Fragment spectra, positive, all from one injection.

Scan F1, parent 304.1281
81.0376:5 86.0978:3[C5H12N+] 103.0477:3 105.0358:3 107.0420:3 110.0704:33[C5H8N3+] 126.1380:2 131.0491:12[C9H7O+] 132.0571:3 136.0547:4 155.9601:3 156.0779:30[C6H10N3O2+] 157.0802:4 166.0621:2 169.0476:4 174.0818:3 176.1337:2 177.0510:3 182.0557:72[C7H8N3O3+] 185.0558:4[C7H9N2O4+] 198.0495:3[C7H8N3O4+] 198.0858:2 200.1089:4[C13H14NO+] 203.1137:2 215.1392:3 248.1420:3 258.1326:3 259.1167:4 268.1068:3 268.1429:2 284.1389:3 286.0504:5 286.1175:57[C15H16N3O3+ (H2O lost)] 287.1131:10 297.0783:3 304.1300:100[precursor]
Assignment: C15H18N3O4+; most likely C15H17N3O4 as [M+H]+. No structure assigned. Class: Carboxylic acids and derivatives. Confidence 0.93. Eluted at 0.8 min.
Candidates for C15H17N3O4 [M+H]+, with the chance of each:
  O=C(CC(O)c1ccccc1)NC(Cc1cnc[nH]1)C(=O)O (in silico) 0.17
  something else 0.83

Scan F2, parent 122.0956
105.0688:100[C8H9+ (NH3 lost)] 106.0767:7 106.9025:4 122.0973:24[precursor]
Assignment: Ion formula C8H12N+; adduct and structure open. Confidence 0.97. Eluted at 1.0 min.

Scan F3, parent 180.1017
87.1010:3 105.0313:2 105.0690:35[C8H9+ (C2H5NO2 lost)] 106.0751:9 107.0523:3 119.0891:4 121.1007:4[C9H13+ (CHNO2 lost)] 129.1119:2 134.0961:10[C9H12N+ (CH2O2 lost)] 143.1220:3 146.0636:4 146.9679:1 161.1371:4 163.0809:3 174.9931:3 180.0999:100
Assignment: C10H14NO2+; most likely C10H13NO2 as [M+H]+. No structure assigned. Confidence 0.99. Eluted at 1.1 min.
Candidates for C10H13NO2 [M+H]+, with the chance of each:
  2-(2-phenylethylamino)acetic acid, O=C(O)CNCCc1ccccc1 0.38
  something else 0.62

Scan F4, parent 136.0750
91.0545:32[C7H7+ (CH3NO lost)] 92.0591:3 119.0389:1 136.0752:100[precursor]
Assignment: Ion formula C8H10NO+; adduct and structure open. Confidence 1.00. Eluted at 2.0 min.

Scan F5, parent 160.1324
97.0594:6 99.0869:8 100.1108:96[C6H14N+ (C2H4O2 lost)] 101.1200:9 160.1331:100[precursor]
Assignment: Ion formula C8H18NO2+; adduct and structure open. Class: Carboxylic acids and derivatives. Confidence 0.95. Eluted at 2.0 min.

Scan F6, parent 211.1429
149.0612:4 165.1402:4[C10H17N2+ (CH2O2 lost)] 166.1361:1 193.1324:21[C11H17N2O+ (H2O lost)] 194.1339:3 211.1425:100[precursor]
Assignment: C11H19N2O2+; most likely C11H18N2O2 as [M+H]+. No structure assigned. Confidence 0.96. Eluted at 2.2 min.
Candidates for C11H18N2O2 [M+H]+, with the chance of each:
  8-(1H-imidazol-5-yl)octanoic acid, O=C(O)CCCCCCCc1cnc[nH]1 0.38
  something else 0.62

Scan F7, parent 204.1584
83.0854:1 84.0466:1 84.0715:1 88.0169:1 89.0090:1 95.0811:2 98.0985:1 99.0430:1[C5H7O2+] 102.0554:5[C4H8NO2+] 106.0475:1 107.0906:1 113.9665:1 126.1287:6[C8H16N+ (C2H6O3 lost)] 127.1320:1 128.1331:1 130.1100:1 137.0927:1 138.0961:1 140.1397:1 143.0628:1 144.1375:17[C8H18NO+ (C2H4O2 lost)] 145.1445:1 145.9862:1 155.1096:1 157.0802:1 167.0447:1 167.1388:1 168.1223:1 173.0438:1 180.9962:1 185.1634:1 186.1479:22[C10H20NO2+ (H2O lost)] 187.0283:1 187.1521:2 204.1578:100[precursor]
Assignment: C10H22NO3+; most likely C10H21NO3 as [M+H]+. No structure assigned. Class: Carboxylic acids and derivatives. Confidence 0.96. Eluted at 2.2 min.

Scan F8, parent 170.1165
83.0735:1 83.0859:1[C6H11+ (C3H5NO2 lost)] 86.0526:1 91.0557:1[C7H7+ (C2H9NO2 lost)] 93.0732:1 97.0728:1 97.1002:6[C7H13+ (C2H3NO2 lost)] 100.0772:2[C5H10NO+ (C4H6O lost)] 107.0847:6[C8H11+ (CH5NO2 lost)] 108.0897:1 109.0997:1[C8H13+ (CH3NO2 lost)] 124.1099:3 125.0971:8[C8H13O+ (CH3NO lost)] 126.1008:1 135.0790:8[C9H11O+ (H2O + NH3 lost)] 136.0848:1 142.1219:14[C8H16NO+ (CO lost)] 143.1269:1 152.1085:2[C9H14NO+ (H2O lost)] 153.0906:12[C9H13O2+ (NH3 lost)] 154.0945:1 170.1163:100[precursor]
Assignment: Ion formula C9H16NO2+; adduct and structure open. Confidence 1.00. Eluted at 2.5 min.

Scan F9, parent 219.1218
109.1005:14[C8H13+] 155.1059:20[C9H15O2+ (CH2O2 + H2O lost)] 156.1078:2 173.1164:100[C9H17O3+ (CH2O2 lost)] 174.1194:9 183.1017:4 200.1296:2 201.1109:18[C10H17O4+ (H2O lost)] 219.1204:2[precursor]
Assignment: C10H19O5+; most likely C10H18O5 as [M+H]+. No structure assigned. Confidence 0.99. Eluted at 2.8 min.
Candidates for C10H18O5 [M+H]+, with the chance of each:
  2-Hydroxydecanedioic acid, O=C(O)CCCCCCCC(O)C(=O)O 0.29
  something else 0.71

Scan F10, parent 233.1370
109.1011:5[C8H13+] 133.0999:13[C10H13+] 134.1053:2 151.1117:15[C10H15O+ (CH6O4 lost)] 152.1152:2 161.0964:6[C11H13O+ (H8O4 lost)] 169.1208:10[C10H17O2+ (CH2O2 + H2O lost)] 179.1068:26[C11H15O2+ (3 H2O lost)] 180.1094:4 197.1166:36[C11H17O3+ (2 H2O lost)] 198.1197:3 215.1265:100[C11H19O4+ (H2O lost)] 216.1299:11 233.1373:3[precursor]
Assignment: C11H21O5+; most likely C11H20O5 as [M+H]+. No structure assigned. Confidence 0.99. Eluted at 3.0 min.
Candidates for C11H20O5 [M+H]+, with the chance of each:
  3-hydroxyundecanedioic acid, O=C(O)CCCCCCCC(O)CC(=O)O 0.19
  something else 0.81

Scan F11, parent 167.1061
79.0491:2 81.0339:2[C5H5O+ (C5H10O lost)] 82.0380:2 83.0500:5[C5H7O+ (C5H8O lost)] 93.0717:11[C7H9+ (C3H6O2 lost)] 95.0849:2[C7H11+ (C3H4O2 lost)] 99.0480:2 105.0342:3[C7H5O+ (C3H10O lost)] 105.0661:3 107.0499:5[C7H7O+ (C3H8O lost)] 107.0838:9 108.0878:1 109.1042:1 110.0520:2 119.0884:2 120.0820:2 121.0527:3 121.1009:29[C9H13+ (CH2O2 lost)] 122.0991:3 123.0442:2[C7H7O2+ (C3H8 lost)] 123.0781:3 124.0781:2 125.0975:2[C8H13O+ (C2H2O lost)] 126.0888:2 131.0609:4 131.0836:11 133.0982:1 139.0880:1 139.1022:2 149.0424:1 149.0966:17[C10H13O+ (H2O lost)] 150.0772:2 150.0971:2 151.0982:1 167.1053:100[precursor]
Assignment: C10H15O2+; most likely C10H14O2 as [M+H]+. No structure assigned. Confidence 0.92. Eluted at 3.4 min.
Candidates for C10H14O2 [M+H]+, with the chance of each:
  Nepetalactone, CC1=COC(=O)C2C(C)CCC12 0.23
  6-Oxocamphor, CC12C(=O)CC(CC1=O)C2(C)C 0.09
  C=C(C)C1CC(=O)C2(C)OC2C1 0.07
  something else 0.61

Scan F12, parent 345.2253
105.0321:2 109.1012:17[C8H13+] 110.1029:2 116.1061:3 130.1216:2 155.1051:27[C9H15O2+] 163.0757:7[C10H11O2+] 170.1515:2 173.1155:100[C9H17O3+] 174.1185:6 184.1316:4 202.1414:3 291.1881:2 293.2102:6 326.2321:5 328.2460:11 343.2661:3
Assignment: Ion formula C18H33O6+; adduct and structure open. Confidence 0.96. Eluted at 3.4 min.

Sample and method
Organism: Homo sapiens
MS platform: maXis
Study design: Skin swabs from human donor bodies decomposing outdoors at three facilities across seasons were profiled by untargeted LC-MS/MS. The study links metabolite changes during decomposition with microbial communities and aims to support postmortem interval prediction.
Clinical group: deceased
Method: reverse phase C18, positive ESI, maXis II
Extract: 80% methanol
Material: skin swab
Treatment: decomposition of donor body outdoors
Title: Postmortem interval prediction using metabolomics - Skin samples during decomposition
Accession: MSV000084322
